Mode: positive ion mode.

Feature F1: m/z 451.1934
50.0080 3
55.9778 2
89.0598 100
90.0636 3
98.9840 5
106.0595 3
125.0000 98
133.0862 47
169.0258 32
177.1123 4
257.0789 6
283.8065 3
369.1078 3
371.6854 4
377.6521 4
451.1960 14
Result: C16H36O12P+; most likely C16H35O12P as [M+H]+. No structure assigned. (p = 0.93). Elutes at 117 s.
Annotated peaks: m/z 89.0598 C4H9O2+ | m/z 98.9840 H4O4P+ | m/z 125.0000 C2H6O4P+ | m/z 169.0258 C4H10O5P+ | m/z 257.0789 C8H18O7P+ (loss of C8H18O5) | m/z 451.1960 C16H36O12P+ precursor
Ranked candidates for C16H35O12P [M+H]+: O=P(O)(O)OCCOCCOCCOCCOCCOCCOCCOCCO (in silico) 10% | O=P(O)(OCCOCCOCCOCCO)OCCOCCOCCOCCO (in silico) 6% | not listed 84%

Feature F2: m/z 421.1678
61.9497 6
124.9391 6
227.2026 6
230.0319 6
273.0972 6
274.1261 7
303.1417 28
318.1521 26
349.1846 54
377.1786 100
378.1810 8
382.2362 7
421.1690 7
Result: C16H30NaO11+; most likely C16H30O11 as [M+Na]+. No structure assigned. This ion alone may not settle the call. (p = 0.90). Elutes at 118 s.
Annotated peaks: m/z 303.1417 C12H24NaO7+ (loss of C4H6O4) | m/z 377.1786 C15H30NaO9+ (loss of CO2) | m/z 421.1690 C16H30NaO11+ precursor

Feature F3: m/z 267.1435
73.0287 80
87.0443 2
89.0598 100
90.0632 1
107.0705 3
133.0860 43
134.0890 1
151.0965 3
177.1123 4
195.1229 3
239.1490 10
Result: The ion is C11H23O7+. (p = 1.00). Elutes at 123 s.
Annotated peaks: m/z 73.0287 C3H5O2+ (loss of C8H18O5) | m/z 89.0598 C4H9O2+ (loss of C7H14O5) | m/z 239.1490 C10H23O6+ (loss of CO)

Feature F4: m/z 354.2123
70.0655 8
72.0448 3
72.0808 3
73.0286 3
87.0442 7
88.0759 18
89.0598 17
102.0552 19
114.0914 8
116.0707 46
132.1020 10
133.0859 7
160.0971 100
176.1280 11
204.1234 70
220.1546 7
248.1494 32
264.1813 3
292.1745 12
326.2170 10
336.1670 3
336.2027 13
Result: The ion is C15H32NO8+. (p = 0.97). Elutes at 124 s.
Annotated peaks: m/z 70.0655 C4H8N+ | m/z 87.0442 C4H7O2+ | m/z 88.0759 C4H10NO+ | m/z 89.0598 C4H9O2+ | m/z 102.0552 C4H8NO2+ | m/z 114.0914 C6H12NO+ | m/z 116.0707 C5H10NO2+ | m/z 132.1020 C6H14NO2+ | m/z 160.0971 C7H14NO3+ (loss of C8H18O5) | m/z 176.1280 C8H18NO3+ (loss of C7H14O5) | m/z 204.1234 C9H18NO4+ (loss of C6H14O4) | m/z 220.1546 C10H22NO4+ (loss of C5H10O4) | m/z 248.1494 C11H22NO5+ (loss of C4H10O3) | m/z 326.2170 C14H32NO7+ (loss of CO) | m/z 336.2027 C15H30NO7+ (loss of H2O)

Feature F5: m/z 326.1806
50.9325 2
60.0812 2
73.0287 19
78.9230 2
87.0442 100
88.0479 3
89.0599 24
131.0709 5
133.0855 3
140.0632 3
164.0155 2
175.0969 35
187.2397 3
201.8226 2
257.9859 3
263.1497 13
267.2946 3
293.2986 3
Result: C13H28NO8+; most likely C13H24O8 as [M+NH4]+. No structure assigned. (p = 0.97). Elutes at 125 s.
Annotated peaks: m/z 73.0287 C3H5O2+ | m/z 87.0442 C4H7O2+ | m/z 89.0599 C4H9O2+ | m/z 131.0709 C6H11O3+ (loss of C7H17NO5) | m/z 175.0969 C8H15O4+ (loss of C5H13NO4) | m/z 263.1497 C12H23O6+ (loss of CH5NO2)
Ranked candidates for C13H24O8 [M+NH4]+: O=CCOCCOCCOCCOCCOCCOC=O (in silico) 12% | CC(=O)OCCOCCOCCOCCOCCOC=O (in silico) 9% | not listed 79%

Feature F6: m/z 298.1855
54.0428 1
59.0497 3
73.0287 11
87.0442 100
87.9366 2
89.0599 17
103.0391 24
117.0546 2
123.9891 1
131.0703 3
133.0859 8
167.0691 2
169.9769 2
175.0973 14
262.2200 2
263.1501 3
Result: C12H28NO7+; most likely C12H24O7 as [M+NH4]+. No structure assigned. (p = 0.99). Elutes at 125 s.
Annotated peaks: m/z 73.0287 C3H5O2+ | m/z 87.0442 C4H7O2+ | m/z 89.0599 C4H9O2+ | m/z 103.0391 C4H7O3+ (loss of C8H21NO4)
Ranked candidates for C12H24O7 [M+NH4]+: O=CCOCCOCCOCCOCCOCCO 13% | 1,4,7,10,13,16-hexaoxacyclooctadecan-2-ol, OC1COCCOCCOCCOCCOCCO1 6% | not listed 81%

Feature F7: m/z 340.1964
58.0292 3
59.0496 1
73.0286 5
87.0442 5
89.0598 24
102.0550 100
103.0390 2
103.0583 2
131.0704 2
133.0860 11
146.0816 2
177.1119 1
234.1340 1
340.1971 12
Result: The ion is C14H30NO8+. Class: Carboxylic acids and derivatives. (p = 1.00). Elutes at 127 s.
Annotated peaks: m/z 73.0286 C3H5O2+ | m/z 87.0442 C4H7O2+ | m/z 89.0598 C4H9O2+ | m/z 102.0550 C4H8NO2+ | m/z 340.1971 C14H30NO8+ precursor

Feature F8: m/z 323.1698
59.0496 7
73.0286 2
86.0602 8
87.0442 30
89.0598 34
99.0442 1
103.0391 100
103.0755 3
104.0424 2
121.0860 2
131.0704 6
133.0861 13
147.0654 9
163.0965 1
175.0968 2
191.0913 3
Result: The ion is C14H27O8+. (p = 1.00). Elutes at 130 s.
Annotated peaks: m/z 59.0496 C3H7O+ | m/z 87.0442 C4H7O2+ | m/z 89.0598 C4H9O2+ | m/z 103.0391 C4H7O3+ | m/z 131.0704 C6H11O3+ (loss of C8H16O5) | m/z 147.0654 C6H11O4+ (loss of C8H16O4)
Ranked candidates for C14H26O8 [M+H]+: 1,4,7,10,13,16,19-heptaoxacyclohenicosan-2-one, O=C1COCCOCCOCCOCCOCCOCCO1 43% | not listed 57%

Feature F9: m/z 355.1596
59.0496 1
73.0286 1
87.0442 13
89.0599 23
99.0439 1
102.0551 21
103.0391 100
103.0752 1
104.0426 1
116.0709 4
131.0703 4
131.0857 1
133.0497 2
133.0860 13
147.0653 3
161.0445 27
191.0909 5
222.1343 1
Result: C14H27O10+; most likely C14H26O10 as [M+H]+. No structure assigned. (p = 0.99). Elutes at 132 s.
Annotated peaks: m/z 87.0442 C4H7O2+ | m/z 89.0599 C4H9O2+ | m/z 103.0391 C4H7O3+ | m/z 161.0445 C6H9O5+ (loss of C8H18O5) | m/z 191.0909 C8H15O5+ (loss of C6H12O5)

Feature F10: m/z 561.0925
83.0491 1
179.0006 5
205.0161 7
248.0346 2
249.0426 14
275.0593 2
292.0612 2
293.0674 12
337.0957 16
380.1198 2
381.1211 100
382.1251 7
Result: Not annotated. Elutes at 133 s.

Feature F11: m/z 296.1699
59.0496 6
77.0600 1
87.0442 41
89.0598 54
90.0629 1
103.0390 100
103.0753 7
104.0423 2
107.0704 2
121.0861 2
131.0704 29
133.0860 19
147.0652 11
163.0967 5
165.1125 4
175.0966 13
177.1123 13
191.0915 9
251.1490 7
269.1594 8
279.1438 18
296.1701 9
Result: The ion is C12H26NO7+. (p = 0.91). Elutes at 139 s.
Annotated peaks: m/z 59.0496 C3H7O+ | m/z 87.0442 C4H7O2+ | m/z 89.0598 C4H9O2+ | m/z 103.0390 C4H7O3+ (loss of C8H19NO4) | m/z 103.0753 C5H11O2+ (loss of C7H15NO5) | m/z 131.0704 C6H11O3+ (loss of C6H15NO4) | m/z 147.0652 C6H11O4+ (loss of C6H15NO3) | m/z 163.0967 C7H15O4+ (loss of C5H11NO3) | m/z 175.0966 C8H15O4+ (loss of C4H11NO3) | m/z 191.0915 C8H15O5+ (loss of C4H11NO2) | m/z 251.1490 C11H23O6+ (loss of CH3NO) | m/z 269.1594 C11H25O7+ (loss of HCN) | m/z 279.1438 C12H23O7+ (loss of NH3) | m/z 296.1701 C12H26NO7+ precursor

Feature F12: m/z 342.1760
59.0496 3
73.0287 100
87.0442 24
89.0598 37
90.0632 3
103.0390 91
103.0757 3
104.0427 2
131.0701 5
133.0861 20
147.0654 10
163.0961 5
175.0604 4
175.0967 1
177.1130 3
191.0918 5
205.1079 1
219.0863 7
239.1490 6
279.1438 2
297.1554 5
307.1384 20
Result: C13H28NO9+; most likely C13H24O9 as [M+NH4]+. No structure assigned. (p = 0.97). Elutes at 144 s.
Annotated peaks: m/z 73.0287 C3H5O2+ | m/z 87.0442 C4H7O2+ | m/z 89.0598 C4H9O2+ | m/z 103.0390 C4H7O3+ | m/z 131.0701 C6H11O3+ | m/z 147.0654 C6H11O4+ (loss of C7H17NO5) | m/z 163.0961 C7H15O4+ (loss of C6H13NO5) | m/z 191.0918 C8H15O5+ (loss of C5H13NO4) | m/z 239.1490 C10H23O6+ (loss of C3H5NO3) | m/z 297.1554 C12H25O8+ (loss of CH3NO) | m/z 307.1384 C13H23O8+ (loss of H2O + NH3)
Ranked candidates for C13H24O9 [M+NH4]+: O=COCCOCCOCCOCCOCCOCC(=O)O (in silico) 9% | O=COC(=O)COCCOCCOCCOCCOCCO (in silico) 6% | not listed 85%

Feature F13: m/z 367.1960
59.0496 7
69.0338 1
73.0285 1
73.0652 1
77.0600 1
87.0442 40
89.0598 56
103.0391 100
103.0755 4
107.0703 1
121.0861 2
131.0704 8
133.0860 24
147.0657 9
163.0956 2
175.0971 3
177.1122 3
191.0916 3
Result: C16H31O9+; most likely C16H30O9 as [M+H]+. No structure assigned. (p = 0.93). Elutes at 147 s.
Annotated peaks: m/z 59.0496 C3H7O+ | m/z 87.0442 C4H7O2+ | m/z 89.0598 C4H9O2+ | m/z 103.0391 C4H7O3+ | m/z 131.0704 C6H11O3+ | m/z 147.0657 C6H11O4+
Ranked candidates for C16H30O9 [M+H]+: O=C1COCCOCCOCCOCCOCCOCCOCCO1 (in silico) 17% | not listed 83%

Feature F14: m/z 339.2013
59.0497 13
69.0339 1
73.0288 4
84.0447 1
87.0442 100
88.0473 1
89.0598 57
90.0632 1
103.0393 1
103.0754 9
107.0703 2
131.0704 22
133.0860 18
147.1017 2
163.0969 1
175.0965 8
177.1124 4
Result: C15H31O8+; most likely C15H30O8 as [M+H]+. No structure assigned. (p = 0.92). Elutes at 151 s.
Annotated peaks: m/z 59.0497 C3H7O+ | m/z 87.0442 C4H7O2+ | m/z 89.0598 C4H9O2+ | m/z 103.0754 C5H11O2+ | m/z 131.0704 C6H11O3+ | m/z 175.0965 C8H15O4+ (loss of C7H16O4)
Ranked candidates for C15H30O8 [M+H]+: COCCOCCOCCOCCOCCOCCC(=O)OC 32% | not listed 68%

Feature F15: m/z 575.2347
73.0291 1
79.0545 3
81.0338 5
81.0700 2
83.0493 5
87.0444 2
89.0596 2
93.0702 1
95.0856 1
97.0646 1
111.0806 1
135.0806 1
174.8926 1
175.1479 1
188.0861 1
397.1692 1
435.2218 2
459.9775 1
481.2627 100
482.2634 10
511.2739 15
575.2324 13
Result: Unassigned. Elutes at 153 s.

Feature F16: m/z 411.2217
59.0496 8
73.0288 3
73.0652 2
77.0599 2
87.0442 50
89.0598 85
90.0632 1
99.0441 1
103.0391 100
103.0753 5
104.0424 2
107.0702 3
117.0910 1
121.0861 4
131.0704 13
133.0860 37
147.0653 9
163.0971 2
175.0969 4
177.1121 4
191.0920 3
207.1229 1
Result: C18H35O10+; most likely C18H34O10 as [M+H]+. No structure assigned. (p = 0.91). Elutes at 156 s.
Annotated peaks: m/z 59.0496 C3H7O+ | m/z 87.0442 C4H7O2+ | m/z 89.0598 C4H9O2+ | m/z 103.0391 C4H7O3+ | m/z 103.0753 C5H11O2+ | m/z 131.0704 C6H11O3+ | m/z 147.0653 C6H11O4+ | m/z 175.0969 C8H15O4+
Ranked candidates for C18H34O10 [M+H]+: O=C1COCCOCCOCCOCCOCCOCCOCCOCCO1 (in silico) 15% | not listed 85%

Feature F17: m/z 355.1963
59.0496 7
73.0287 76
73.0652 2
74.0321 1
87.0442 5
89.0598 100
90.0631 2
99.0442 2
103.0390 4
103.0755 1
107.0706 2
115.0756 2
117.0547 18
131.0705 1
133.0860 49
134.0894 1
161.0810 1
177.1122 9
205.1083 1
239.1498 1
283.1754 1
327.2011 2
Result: C15H31O9+; most likely C15H30O9 as [M+H]+. No structure assigned. (p = 0.98). Elutes at 160 s.
Annotated peaks: m/z 59.0496 C3H7O+ | m/z 73.0287 C3H5O2+ | m/z 87.0442 C4H7O2+ | m/z 89.0598 C4H9O2+ | m/z 117.0547 C5H9O3+
Ranked candidates for C15H30O9 [M+H]+: O=COCCOCCOCCOCCOCCOCCOCCO (in silico) 22% | not listed 78%

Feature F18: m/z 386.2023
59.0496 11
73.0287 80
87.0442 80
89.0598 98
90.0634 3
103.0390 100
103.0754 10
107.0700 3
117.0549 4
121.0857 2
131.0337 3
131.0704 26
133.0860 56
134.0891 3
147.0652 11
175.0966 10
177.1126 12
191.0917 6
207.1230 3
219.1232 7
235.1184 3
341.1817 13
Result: C15H32NO10+; most likely C15H28O10 as [M+NH4]+. No structure assigned. (p = 0.94). Elutes at 163 s.
Annotated peaks: m/z 59.0496 C3H7O+ | m/z 73.0287 C3H5O2+ | m/z 87.0442 C4H7O2+ | m/z 89.0598 C4H9O2+ | m/z 103.0390 C4H7O3+ | m/z 103.0754 C5H11O2+ | m/z 131.0704 C6H11O3+ | m/z 147.0652 C6H11O4+ | m/z 175.0966 C8H15O4+ | m/z 191.0917 C8H15O5+ (loss of C7H17NO5) | m/z 219.1232 C10H19O5+ (loss of C5H13NO5) | m/z 341.1817 C14H29O9+ (loss of CH3NO)

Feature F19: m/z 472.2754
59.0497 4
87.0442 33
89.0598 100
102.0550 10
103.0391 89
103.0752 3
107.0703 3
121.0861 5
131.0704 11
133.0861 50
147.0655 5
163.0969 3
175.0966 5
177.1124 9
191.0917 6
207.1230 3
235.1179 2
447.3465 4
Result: C20H42NO11+; most likely C20H38O11 as [M+NH4]+. No structure assigned. (p = 0.94). Elutes at 163 s.
Annotated peaks: m/z 59.0497 C3H7O+ | m/z 87.0442 C4H7O2+ | m/z 89.0598 C4H9O2+ | m/z 103.0391 C4H7O3+ | m/z 121.0861 C5H13O3+ | m/z 131.0704 C6H11O3+ | m/z 147.0655 C6H11O4+ | m/z 175.0966 C8H15O4+ | m/z 191.0917 C8H15O5+

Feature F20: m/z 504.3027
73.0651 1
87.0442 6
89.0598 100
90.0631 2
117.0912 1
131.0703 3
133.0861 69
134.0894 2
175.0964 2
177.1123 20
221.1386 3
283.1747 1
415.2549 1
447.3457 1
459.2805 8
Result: C21H46NO12+; most likely C21H42O12 as [M+NH4]+. No structure assigned. (p = 0.98). Elutes at 164 s.
Annotated peaks: m/z 87.0442 C4H7O2+ | m/z 89.0598 C4H9O2+ | m/z 459.2805 C20H43O11+ (loss of CH3NO)
Ranked candidates for C21H42O12 [M+NH4]+: O=C(O)CCOCCOCCOCCOCCOCCOCCOCCOCCOCCO 15% | COC(=O)COCCOCCOCCOCCOCCOCCOCCOCCOCCO 7% | not listed 78%

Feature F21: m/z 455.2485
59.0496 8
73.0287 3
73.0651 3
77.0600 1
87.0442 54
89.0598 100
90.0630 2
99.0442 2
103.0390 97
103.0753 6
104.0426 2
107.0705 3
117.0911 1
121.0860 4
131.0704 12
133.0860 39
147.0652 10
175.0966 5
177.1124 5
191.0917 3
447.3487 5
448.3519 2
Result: The ion is C20H39O11+. (p = 0.99). Elutes at 164 s.
Annotated peaks: m/z 59.0496 C3H7O+ | m/z 87.0442 C4H7O2+ | m/z 89.0598 C4H9O2+ | m/z 103.0390 C4H7O3+ | m/z 103.0753 C5H11O2+ | m/z 131.0704 C6H11O3+ | m/z 147.0652 C6H11O4+ | m/z 175.0966 C8H15O4+
Ranked candidates for C20H38O11 [M+H]+: O=C1COCCOCCOCCOCCOCCOCCOCCOCCOCCO1 (in silico) 13% | COC(=O)CCOCCOCCOCCOCCOCCOCCOCCC(=O)OC 9% | not listed 78%

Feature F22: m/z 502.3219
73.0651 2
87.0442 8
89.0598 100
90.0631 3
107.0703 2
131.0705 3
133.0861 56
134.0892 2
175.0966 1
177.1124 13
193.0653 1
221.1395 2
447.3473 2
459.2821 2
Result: The ion is C22H48NO11+. (p = 1.00). Elutes at 164 s.
Annotated peaks: m/z 87.0442 C4H7O2+ | m/z 89.0598 C4H9O2+
Ranked candidates: NCCOCCOCCOCCOCCOCCOCCOCCOCCOCCOCCO as [M+H]+ 14% | C=COCCOCCOCCOCCOCCOCCOCCOCCOCCOCCO as [M+NH4]+ 14% | 1,4,7,10,13,16,19,22,25,28,31-undecaoxacyclotritriacontane, C1COCCOCCOCCOCCOCCOCCOCCOCCOCCOCCO1 as [M+NH4]+ 6% | CC(C)(C)OC(=O)COCCOCCOCCOCCOCCOCCOCCOCCO as [M+NH4]+ 3% | not listed 63%

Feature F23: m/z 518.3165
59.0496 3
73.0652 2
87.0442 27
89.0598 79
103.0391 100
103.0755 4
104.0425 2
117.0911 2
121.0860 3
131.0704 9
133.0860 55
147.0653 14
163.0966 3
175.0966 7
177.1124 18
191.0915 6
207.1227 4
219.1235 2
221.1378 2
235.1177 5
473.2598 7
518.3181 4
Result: C22H48NO12+; most likely C22H44O12 as [M+NH4]+. No structure assigned. Class: Carboxylic acids and derivatives. (p = 0.94). Elutes at 166 s.
Annotated peaks: m/z 87.0442 C4H7O2+ | m/z 89.0598 C4H9O2+ | m/z 103.0391 C4H7O3+ | m/z 131.0704 C6H11O3+ | m/z 147.0653 C6H11O4+ | m/z 175.0966 C8H15O4+ | m/z 191.0915 C8H15O5+ | m/z 207.1227 C9H19O5+ | m/z 235.1177 C10H19O6+ | m/z 473.2598 C20H41O12+ (loss of C2H7N) | m/z 518.3181 C22H48NO12+ precursor
Ranked candidates for C22H44O12 [M+NH4]+: CCOC(=O)COCCOCCOCCOCCOCCOCCOCCOCCOCCO (in silico) 20% | COC(=O)CCOCCOCCOCCOCCOCCOCCOCCOCCOCCO 3% | not listed 77%

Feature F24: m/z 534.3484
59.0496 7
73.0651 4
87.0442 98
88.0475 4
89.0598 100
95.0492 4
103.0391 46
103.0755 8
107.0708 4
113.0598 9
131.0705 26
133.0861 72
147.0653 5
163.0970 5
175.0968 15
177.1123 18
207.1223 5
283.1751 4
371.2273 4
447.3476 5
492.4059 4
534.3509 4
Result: C23H52NO12+; most likely C23H48O12 as [M+NH4]+. No structure assigned. Class: Organooxygen compounds. (p = 0.93). Elutes at 168 s.
Annotated peaks: m/z 59.0496 C3H7O+ | m/z 87.0442 C4H7O2+ | m/z 89.0598 C4H9O2+ | m/z 103.0391 C4H7O3+ | m/z 103.0755 C5H11O2+ | m/z 107.0708 C4H11O3+ | m/z 113.0598 C6H9O2+ | m/z 131.0705 C6H11O3+ | m/z 147.0653 C6H11O4+ | m/z 163.0970 C7H15O4+ | m/z 175.0968 C8H15O4+ | m/z 207.1223 C9H19O5+ | m/z 534.3509 C23H52NO12+ precursor
Ranked candidates for C23H48O12 [M+NH4]+: COCCOCCOCCOCCOCCOCCOCCOCCOCCOCCOCCO 43% | CC(O)COCCOCCOCCOCCOCCOCCOCCOCCOCCOCCO 4% | not listed 53%

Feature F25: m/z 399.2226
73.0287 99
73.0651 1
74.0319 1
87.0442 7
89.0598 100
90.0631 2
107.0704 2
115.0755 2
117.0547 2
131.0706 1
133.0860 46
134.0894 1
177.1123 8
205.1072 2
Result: C17H35O10+; most likely C17H34O10 as [M+H]+. No structure assigned. (p = 0.93). Elutes at 169 s.
Annotated peaks: m/z 73.0287 C3H5O2+ | m/z 87.0442 C4H7O2+ | m/z 89.0598 C4H9O2+
Ranked candidates for C17H34O10 [M+H]+: O=COCCOCCOCCOCCOCCOCCOCCOCCO (in silico) 17% | O=C(O)CCOCCOCCOCCOCCOCCOCCOCCO 15% | not listed 68%

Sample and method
Acquired on: Q Exactive
Study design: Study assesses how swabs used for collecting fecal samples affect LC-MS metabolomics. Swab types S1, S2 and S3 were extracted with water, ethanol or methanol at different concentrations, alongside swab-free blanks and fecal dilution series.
Run type: blank
Method: C18 RP-UHPLC Q Exactive positive
Project: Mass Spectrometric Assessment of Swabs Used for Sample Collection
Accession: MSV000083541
